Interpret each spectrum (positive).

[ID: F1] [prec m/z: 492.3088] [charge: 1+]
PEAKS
86.0966,18 (C5H12N+)
104.1071,84 (C5H14NO+)
124.9999,7 (C2H6O4P+)
184.0735,100 (C5H15NO4P+)
309.2426,5 (C19H33O3+)
474.2972,12 (C24H45NO6P+ (loss of H2O))
492.3127,24 (C24H47NO7P+ (precursor))
END
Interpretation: Fragments are those of a lysophosphatidylcholine. Mass fits LPC 16:2, C24H46NO7P, as [M+H]+. Retention time: 577 s.

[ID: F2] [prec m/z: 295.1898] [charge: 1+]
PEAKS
83.0857,9 (C6H11+)
85.0286,73 (C4H5O2+)
101.0235,35 (C4H5O3+)
109.1014,6 (C8H13+)
119.0856,5 (C9H11+)
121.1013,8 (C9H13+)
133.1012,12 (C10H13+)
137.0598,7 (C8H9O2+)
137.0961,5 (C9H13O+)
139.1119,25 (C9H15O+)
161.0963,10 (C11H13O+)
165.0549,10 (C9H9O3+)
175.1120,36 (C12H15O+)
179.1068,8 (C11H15O2+)
193.1225,30 (C12H17O2+)
195.1745,5 (C13H23O+)
203.1069,15
221.1176,100 (C13H17O3+ (loss of C4H10O))
239.1279,21 (C13H19O4+ (loss of C4H8))
249.1853,4 (C16H25O2+ (loss of CH2O2))
295.1895,24 (C17H27O4+ (precursor))
END
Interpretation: C17H27O4+; most likely C17H26O4 as [M+H]+. No structure assigned. Retention time: 578 s.

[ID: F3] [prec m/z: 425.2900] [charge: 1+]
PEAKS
81.0702,14 (C6H9+)
83.0494,11 (C5H7O+)
93.0702,16 (C7H9+)
95.0492,33 (C6H7O+)
95.0857,13 (C7H11+)
105.0698,8 (C8H9+)
107.0858,10 (C8H11+)
109.0648,12 (C7H9O+)
109.1013,100 (C8H13+)
111.0807,9 (C7H11O+)
121.1013,17 (C9H13+)
123.0807,12 (C8H11O+)
123.1169,12 (C9H15+)
133.1013,9 (C10H13+)
135.1173,15 (C10H15+)
137.0595,8 (C8H9O2+)
145.1013,8 (C11H13+)
151.1123,11 (C10H15O+)
155.0708,27 (C8H11O3+)
159.1172,12 (C12H15+)
193.1592,13 (C13H21O+)
298.1464,22
END
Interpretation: C24H41O6+; most likely C24H40O6 as [M+H]+. No structure assigned. Retention time: 579 s.

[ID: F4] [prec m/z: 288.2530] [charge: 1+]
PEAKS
88.0758,52 (C4H10NO+)
106.0864,100 (C4H12NO2+)
227.2009,24 (C14H27O2+ (loss of C2H7NO))
270.2429,5 (C16H32NO2+ (loss of H2O))
288.2534,18 (C16H34NO3+ (precursor))
END
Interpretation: [M+H]+ of C16H33NO3: Lauryl diethanolamide, CCCCCCCCCCCC(=O)N(CCO)CCO, or an isomer much like it. Class: Fatty Acyls. Retention time: 583 s.
Candidates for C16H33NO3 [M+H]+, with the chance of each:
- Lauryl diethanolamide, CCCCCCCCCCCC(=O)N(CCO)CCO (11%)
- other (89%)

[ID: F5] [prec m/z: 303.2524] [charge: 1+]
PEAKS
81.0701,40 (C6H9+)
83.0857,13 (C6H11+)
85.1013,42 (C6H13+)
95.0856,74 (C7H11+)
97.1013,20 (C7H13+)
109.1013,39 (C8H13+)
111.1168,16 (C8H15+)
123.1169,22 (C9H15+)
137.1326,10 (C10H17+)
211.2059,37 (C14H27O+ (loss of C3H8O3))
229.2164,11 (C14H29O2+ (loss of C3H6O2))
285.2422,100 (C17H33O3+ (loss of H2O))
END
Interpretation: Tentative: MG 14:0 (C17H34O4, [M+H]+). Compound class: monoacylglycerol. Retention time: 583 s.

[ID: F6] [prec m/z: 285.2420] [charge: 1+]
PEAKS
79.0544,6 (C6H7+)
81.0701,22 (C6H9+)
83.0858,11 (C6H11+)
85.1014,17 (C6H13+)
93.0699,9 (C7H9+)
95.0856,35 (C7H11+)
97.1014,9 (C7H13+)
107.0858,5 (C8H11+)
109.1014,19 (C8H13+)
119.0860,7 (C9H11+)
121.1011,9 (C9H13+)
123.1169,14 (C9H15+)
133.1015,7 (C10H13+)
135.1168,5 (C10H15+)
137.1322,6 (C10H17+)
147.1167,9 (C11H15+)
203.1794,7 (C15H23+ (loss of C2H10O3))
211.2061,5 (C14H27O+ (loss of C3H6O2))
221.1902,7 (C15H25O+ (loss of C2H8O2))
229.2165,9 (C14H29O2+ (loss of C3H4O))
249.1853,13
285.2421,100 (C17H33O3+ (precursor))
END
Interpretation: The ion is C17H33O3+. May be an in-source fragment. Retention time: 583 s.

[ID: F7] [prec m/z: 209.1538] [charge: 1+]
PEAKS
81.0702,16 (C6H9+)
93.0699,32 (C7H9+)
95.0856,26 (C7H11+)
107.0856,100 (C8H11+)
109.1013,56 (C8H13+)
117.9597,12
121.1013,42 (C9H13+ (loss of C4H8O2))
123.1169,52 (C9H15+ (loss of C4H6O2))
125.0962,20 (C8H13O+ (loss of C5H8O))
135.0805,14 (C9H11O+ (loss of C4H10O))
135.1169,19 (C10H15+ (loss of C3H6O2))
139.0754,12 (C8H11O2+ (loss of C5H10))
139.1119,16 (C9H15O+ (loss of C4H6O))
149.1327,35 (C11H17+ (loss of C2H4O2))
153.0912,71 (C9H13O2+ (loss of C4H8))
163.1483,73 (C12H19+ (loss of CH2O2))
165.1643,9 (C12H21+ (loss of CO2))
167.1070,21 (C10H15O2+ (loss of C3H6))
173.1332,9 (C13H17+ (loss of 2 H2O))
181.1592,9 (C12H21O+ (loss of CO))
191.1432,14 (C13H19O+ (loss of H2O))
209.1537,63 (C13H21O2+ (precursor))
END
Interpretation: The ion is C13H21O2+. Retention time: 585 s.

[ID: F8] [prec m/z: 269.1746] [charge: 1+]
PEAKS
95.0856,5 (C7H11+)
107.0857,5 (C8H11+)
109.1013,19 (C8H13+)
125.0961,4 (C8H13O+)
135.0805,12 (C9H11O+)
137.0963,9 (C9H13O+)
139.0754,11 (C8H11O2+)
149.1328,12 (C11H17+)
151.1484,10 (C11H19+)
167.1433,7 (C11H19O+)
175.1483,4 (C13H19+ (loss of C2H6O4))
191.1432,8 (C13H19O+ (loss of C2H6O3))
193.1590,9 (C13H21O+ (loss of C2H4O3))
195.1382,100 (C12H19O2+ (loss of C3H6O2))
237.1490,4 (C14H21O3+ (loss of CH4O))
269.1746,12 (C15H25O4+ (precursor))
END
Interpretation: C15H25O4+; most likely C15H24O4 as [M+H]+. No structure assigned. Retention time: 589 s.

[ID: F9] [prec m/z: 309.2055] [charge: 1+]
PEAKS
83.0858,16 (C6H11+)
115.0391,98 (C5H7O3+)
119.0857,17 (C9H11+)
121.1013,24 (C9H13+)
123.0805,39 (C8H11O+)
133.1013,34 (C10H13+)
137.0598,38 (C8H9O2+)
147.1169,19 (C11H15+)
151.1120,16 (C10H15O+)
165.0549,43 (C9H9O3+)
175.1121,27 (C12H15O+)
179.1068,32 (C11H15O2+)
193.1225,100 (C12H17O2+)
197.0811,17 (C10H13O4+)
221.1176,55 (C13H17O3+ (loss of C5H12O))
225.1487,15 (C13H21O3+ (loss of C5H8O))
239.1280,18 (C13H19O4+ (loss of C5H10))
249.1849,24 (C16H25O2+ (loss of C2H4O2))
251.1644,19 (C15H23O3+ (loss of C3H6O))
253.1435,31 (C14H21O4+ (loss of C4H8))
277.1800,14 (C17H25O3+ (loss of CH4O))
281.2109,59 (C17H29O3+ (loss of CO))
END
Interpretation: The ion is C18H29O4+. Retention time: 592 s.

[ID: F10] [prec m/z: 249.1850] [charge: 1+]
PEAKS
81.0700,4 (C6H9+)
95.0856,8 (C7H11+)
107.0857,9 (C8H11+)
109.1012,6 (C8H13+)
119.0857,4 (C9H11+)
121.1013,9 (C9H13+)
133.1013,12 (C10H13+)
147.1170,11 (C11H15+)
161.1326,8 (C12H17+ (loss of C4H8O2))
163.1483,14 (C12H19+ (loss of C4H6O2))
165.1277,7 (C11H17O+ (loss of C5H8O))
171.1168,8 (C13H15+ (loss of C3H10O2))
173.1327,12 (C13H17+ (loss of C3H8O2))
177.1642,8 (C13H21+ (loss of C3H4O2))
189.1279,5 (C13H17O+ (loss of C3H8O))
189.1639,11 (C14H21+ (loss of C2H4O2))
203.1796,16 (C15H23+ (loss of CH2O2))
207.1749,8 (C14H23O+ (loss of C2H2O))
213.1641,36 (C16H21+ (loss of 2 H2O))
221.1904,8 (C15H25O+ (loss of CO))
231.1747,19 (C16H23O+ (loss of H2O))
249.1848,100 (C16H25O2+ (precursor))
END
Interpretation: The ion is C16H25O2+. Retention time: 595 s.

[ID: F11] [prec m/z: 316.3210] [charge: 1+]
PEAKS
85.1013,2 (C6H13+)
88.0758,13
105.0334,2
106.0864,22
107.0854,1 (C8H11+)
109.1011,1 (C8H13+)
111.0806,2 (C7H11O+)
138.1276,2
149.0599,9
150.0633,7
169.1049,5
186.1322,2
203.1800,2
215.1105,6
232.1368,3
255.2313,1
275.1622,2
316.3211,100 (C19H42NO2+ (precursor))
END
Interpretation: The ion is C19H42NO2+. Retention time: 595 s.

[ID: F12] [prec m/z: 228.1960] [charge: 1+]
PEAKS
81.0702,45 (C6H9+)
83.0857,37 (C6H11+)
85.1013,20 (C6H13+)
93.0698,11 (C7H9+)
95.0856,100 (C7H11+)
96.0889,13
97.1014,27 (C7H13+)
107.0855,13 (C8H11+)
109.1013,68 (C8H13+)
118.9674,13
119.0857,17 (C9H11+)
119.9752,27
123.1166,13 (C9H15+)
133.1011,21 (C10H13+ (loss of C3H13NO2))
147.1166,15 (C11H15+ (loss of C2H11NO2))
151.1483,13 (C11H19+ (loss of C2H7NO2))
163.9408,24
163.9650,30
175.1483,71 (C13H19+ (loss of 2 H2O + NH3))
181.9512,14
186.9572,8
193.1590,27 (C13H21O+ (loss of H2O + NH3))
END
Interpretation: The ion is C13H26NO2+. Class: Fatty Acyls. Retention time: 597 s.

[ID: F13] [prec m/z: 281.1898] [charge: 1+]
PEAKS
81.0701,30 (C6H9+)
93.0700,23 (C7H9+)
95.0856,23 (C7H11+)
105.0700,38 (C8H9+)
107.0856,31 (C8H11+)
109.1012,24 (C8H13+)
119.0856,62 (C9H11+)
121.1013,19 (C9H13+)
131.0857,26 (C10H11+)
133.1012,31 (C10H13+)
143.0857,44 (C11H11+)
145.1012,21 (C11H13+)
156.0936,23 (C12H12+•)
157.1014,38 (C12H13+)
159.0808,32 (C11H11O+)
161.0964,19 (C11H13O+)
169.1014,27 (C13H13+)
171.1170,50 (C13H15+)
197.1325,35 (C15H17+ (loss of C5H8O))
225.1277,18 (C16H17O+ (loss of C4H8))
263.1802,24 (C20H23+ (loss of H2O))
281.1902,100 (C20H25O+ (precursor))
END
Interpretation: The ion is C20H25O+. Retention time: 599 s.

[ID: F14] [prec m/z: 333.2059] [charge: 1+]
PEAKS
79.0546,8 (C6H7+)
81.0701,8 (C6H9+)
83.0493,7 (C5H7O+)
91.0543,16 (C7H7+)
93.0700,8 (C7H9+)
97.0649,46 (C6H9O+)
105.0700,16 (C8H9+)
107.0855,6 (C8H11+)
111.0442,71 (C6H7O2+)
119.0857,17 (C9H11+)
121.1014,6 (C9H13+)
125.0599,100 (C7H9O2+)
131.0856,6 (C10H11+)
143.0705,28 (C7H11O3+)
143.0857,7 (C11H11+)
147.1170,57 (C11H15+)
153.0549,44 (C8H9O3+)
171.0657,10 (C8H11O4+)
181.0866,6 (C10H13O3+)
185.1326,13 (C14H17+)
315.1952,7 (C20H27O3+ (loss of H2O))
333.2032,49 (C20H29O4+ (precursor))
END
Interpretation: C20H29O4+; most likely C20H28O4 as [M+H]+. No structure assigned. Retention time: 601 s.

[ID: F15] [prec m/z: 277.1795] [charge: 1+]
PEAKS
137.0599,5 (C8H9O2+)
147.0443,75 (C9H7O2+)
165.0549,100 (C9H9O3+)
203.1069,20 (C13H15O2+ (loss of C4H10O))
221.1177,49 (C13H17O3+ (loss of C4H8))
259.1696,6 (C17H23O2+ (loss of H2O))
277.1817,6 (C17H25O3+ (precursor))
END
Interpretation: The ion is C17H25O3+. Class: Cinnamic acids and derivatives. Retention time: 602 s.

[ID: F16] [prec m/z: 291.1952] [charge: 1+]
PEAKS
81.0700,7 (C6H9+)
91.0543,7 (C7H7+)
93.0700,5 (C7H9+)
95.0855,5 (C7H11+)
107.0857,7 (C8H11+)
109.1012,6 (C8H13+)
117.0701,8 (C9H9+)
119.0855,7 (C9H11+)
121.1011,8 (C9H13+)
131.0858,9 (C10H11+)
133.1012,6 (C10H13+)
135.1171,5 (C10H15+)
137.0963,6 (C9H13O+)
145.1015,6 (C11H13+)
171.1166,5 (C13H15+)
191.1432,7 (C13H19O+)
231.1381,6 (C15H19O2+ (loss of C3H8O))
233.1539,6 (C15H21O2+ (loss of C3H6O))
249.1852,91 (C16H25O2+ (loss of C2H2O))
259.1693,6 (C17H23O2+ (loss of CH4O))
273.1847,10 (C18H25O2+ (loss of H2O))
291.1943,100 (C18H27O3+ (precursor))
END
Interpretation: The ion is C18H27O3+. Retention time: 609 s.

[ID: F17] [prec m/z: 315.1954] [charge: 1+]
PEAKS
81.0702,5 (C6H9+)
91.0542,5
93.0701,6
95.0855,7
105.0703,5
107.0490,4
107.0858,5 (C8H11+)
117.0699,5 (C9H9+)
119.0859,5
131.0856,8 (C10H11+)
145.0650,6 (C10H9O+)
145.1013,5
147.0805,4 (C10H11O+)
149.0967,5 (C10H13O+)
185.1335,5 (C14H17+)
187.1120,100 (C13H15O+)
199.1121,10 (C14H15O+)
213.1273,6 (C15H17O+)
227.1437,6 (C16H19O+ (loss of C4H8O2))
269.1908,13 (C19H25O+ (loss of CH2O2))
297.1850,6
315.1953,84 (C20H27O3+ (precursor))
END
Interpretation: Tentative: 1,4a-dimethyl-9-oxo-7-propan-2-yl-3,4,10,10a-tetrahydro-2H-phenanthrene-1-carboxylic acid (C20H26O3, [M+H]+), CC(C)c1ccc2c(c1)C(=O)CC1C(C)(C(=O)O)CCCC21C, or a close isomer. (Prenol lipids). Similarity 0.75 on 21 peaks. Retention time: 610 s.

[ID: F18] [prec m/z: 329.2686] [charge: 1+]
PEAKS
79.0546,21 (C6H7+)
81.0701,68 (C6H9+)
83.0857,44 (C6H11+)
85.1014,9 (C6H13+)
93.0700,34 (C7H9+)
95.0857,64 (C7H11+)
97.0649,19 (C6H9O+)
97.1013,39 (C7H13+)
107.0856,34 (C8H11+)
109.1013,35 (C8H13+)
111.0807,13 (C7H11O+)
111.1169,10 (C8H15+)
121.1013,100 (C9H13+)
123.1169,28 (C9H15+)
135.1170,78 (C10H15+)
137.1326,24 (C10H17+)
149.1328,35 (C11H17+)
163.1483,18 (C12H19+)
219.2112,88 (C16H27+)
237.2216,69 (C16H29O+ (loss of C3H8O3))
255.2320,9 (C16H31O2+ (loss of C3H6O2))
311.2576,65 (C19H35O3+ (loss of H2O))
END
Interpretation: C19H37O4+; most likely C19H36O4 as [M+H]+. No structure assigned. Class: Glycerolipids. Retention time: 613 s.

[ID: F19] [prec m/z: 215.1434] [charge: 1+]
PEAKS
91.0545,2 (C7H7+)
95.0492,7 (C6H7O+)
95.0859,2 (C7H11+)
105.0700,4 (C8H9+)
106.0778,2
109.1014,2 (C8H13+)
119.0860,4 (C9H11+ (loss of C6H8O))
123.0805,2 (C8H11O+ (loss of C7H8))
131.0854,7 (C10H11+ (loss of C5H8O))
133.1013,32 (C10H13+ (loss of C5H6O))
145.0652,2 (C10H9O+ (loss of C5H10))
145.1015,4 (C11H13+ (loss of C4H6O))
147.0386,6
149.9406,2
150.9428,4
155.0857,2 (C12H11+ (loss of C3H8O))
158.9628,30
159.0807,4 (C11H11O+ (loss of C4H8))
173.0963,10 (C12H13O+ (loss of C3H6))
186.9955,3
197.1332,5 (C15H17+ (loss of H2O))
215.1431,100 (C15H19O+ (precursor))
END
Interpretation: The ion is C15H19O+. Retention time: 617 s.

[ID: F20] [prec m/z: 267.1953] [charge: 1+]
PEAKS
81.0701,10 (C6H9+)
83.0857,4 (C6H11+)
93.0701,11 (C7H9+)
95.0856,11 (C7H11+)
98.9843,11
99.0442,20 (C5H7O2+)
107.0857,9 (C8H11+)
109.1013,8 (C8H13+)
111.0806,5 (C7H11O+)
119.0855,6 (C9H11+)
121.1012,5 (C9H13+)
133.1013,8 (C10H13+)
135.1170,6 (C10H15+)
147.1171,5 (C11H15+)
149.1327,7 (C11H17+)
153.0914,10 (C9H13O2+)
175.1484,5 (C13H19+ (loss of C3H8O3))
189.1639,8 (C14H21+ (loss of C2H6O3))
207.1744,5 (C14H23O+ (loss of C2H4O2))
225.1853,100 (C14H25O2+ (loss of C2H2O))
235.1695,4 (C15H23O2+ (loss of CH4O))
249.1851,8 (C16H25O2+ (loss of H2O))
END
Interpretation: Tentative composition C16H27O3+. Retention time: 620 s.

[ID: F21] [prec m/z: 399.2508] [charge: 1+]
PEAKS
83.0857,26 (C6H11+)
98.9842,17 (H4O4P+)
101.0962,36 (C6H13O+ (*CCOCCCC))
124.9999,6 (C2H6O4P+)
143.0105,17 (C2H8O5P+)
199.0731,100 (C6H16O5P+)
299.1614,37 (C12H28O6P+ (*OP(=O)(OCCOCCCC)OCCOCCCC))
358.1508,4
399.2520,5 (C18H40O7P+ (precursor))
END
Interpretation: Putatively Tri(butoxyethyl)phosphate (C18H39O7P, [M+H]+): CCCCOCCOP(=O)(OCCOCCCC)OCCOCCCC No standard was run, so an isomer is possible. Belongs to Organic phosphoric acids and derivatives. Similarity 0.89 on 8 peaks. Retention time: 626 s.

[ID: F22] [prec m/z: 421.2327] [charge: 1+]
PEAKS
141.0886,2 (C6H14NaO2+)
146.9818,33 (C2H5NaO4P+)
203.0444,7 (C6H13NaO4P+)
221.0552,11 (C6H15NaO5P+)
321.1437,32 (C12H27NaO6P+)
421.2330,100 (C18H39NaO7P+ (precursor))
END
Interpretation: C18H39NaO7P+; most likely C18H39O7P as [M+Na]+. No structure assigned. Class: Organic phosphoric acids and derivatives. Retention time: 626 s.
Candidates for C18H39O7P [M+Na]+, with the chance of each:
- Tri(butoxyethyl)phosphate, CCCCOCCOP(=O)(OCCOCCCC)OCCOCCCC (17%)
- other (83%)

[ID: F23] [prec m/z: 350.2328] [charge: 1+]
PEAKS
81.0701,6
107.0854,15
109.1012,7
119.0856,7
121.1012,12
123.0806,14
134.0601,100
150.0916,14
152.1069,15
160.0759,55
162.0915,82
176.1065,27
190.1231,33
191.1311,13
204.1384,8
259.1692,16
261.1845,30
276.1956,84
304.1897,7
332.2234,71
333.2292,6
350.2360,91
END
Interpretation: No annotation. Retention time: 628 s.

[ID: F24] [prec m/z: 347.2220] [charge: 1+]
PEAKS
79.0545,9 (C6H7+)
81.0701,7 (C6H9+)
83.0494,5 (C5H7O+)
91.0543,12 (C7H7+)
93.0700,6 (C7H9+)
97.0649,45 (C6H9O+)
105.0700,18 (C8H9+)
111.0442,46 (C6H7O2+)
119.0856,13 (C9H11+)
125.0598,100 (C7H9O2+)
135.0804,5 (C9H11O+)
143.0703,25 (C7H11O3+)
143.0855,6 (C11H11+)
143.1068,6 (C8H15O2+)
147.1169,36 (C11H15+)
153.0548,33 (C8H9O3+)
157.0860,10 (C8H13O3+)
181.0863,6 (C10H13O3+)
185.1327,12 (C14H17+)
189.0911,5 (C12H13O2+)
207.1019,6 (C12H15O3+)
347.2192,7 (C21H31O4+ (precursor))
END
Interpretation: C21H31O4+; most likely C21H30O4 as [M+H]+. No structure assigned. Retention time: 629 s.

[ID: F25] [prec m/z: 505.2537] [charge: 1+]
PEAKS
83.0857,9 (C6H11+)
97.1013,7 (C7H13+)
176.9925,51 (C3H7NaO5P+)
195.0031,99 (C3H9NaO6P+)
269.0398,5
311.2575,42
351.2513,6 (C19H36NaO4+)
413.2065,19 (C19H35NaO6P+ (loss of C3H8O3))
431.2173,5 (C19H37NaO7P+ (loss of C3H6O2))
487.2436,12 (C22H41NaO8P+ (loss of H2O))
505.2523,100 (C22H43NaO9P+ (precursor))
END
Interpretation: [M+Na]+ of LPG 16:1, C22H43O9P. Retention time: 634 s.

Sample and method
Organism or sample type: Pseudo-nitzschia delicatissima
Instrument: Q-Exactive
Extract: filtered (DOM)
Material: culture dissolved organic matter
Study: Pseudonitzschia Metabolomes
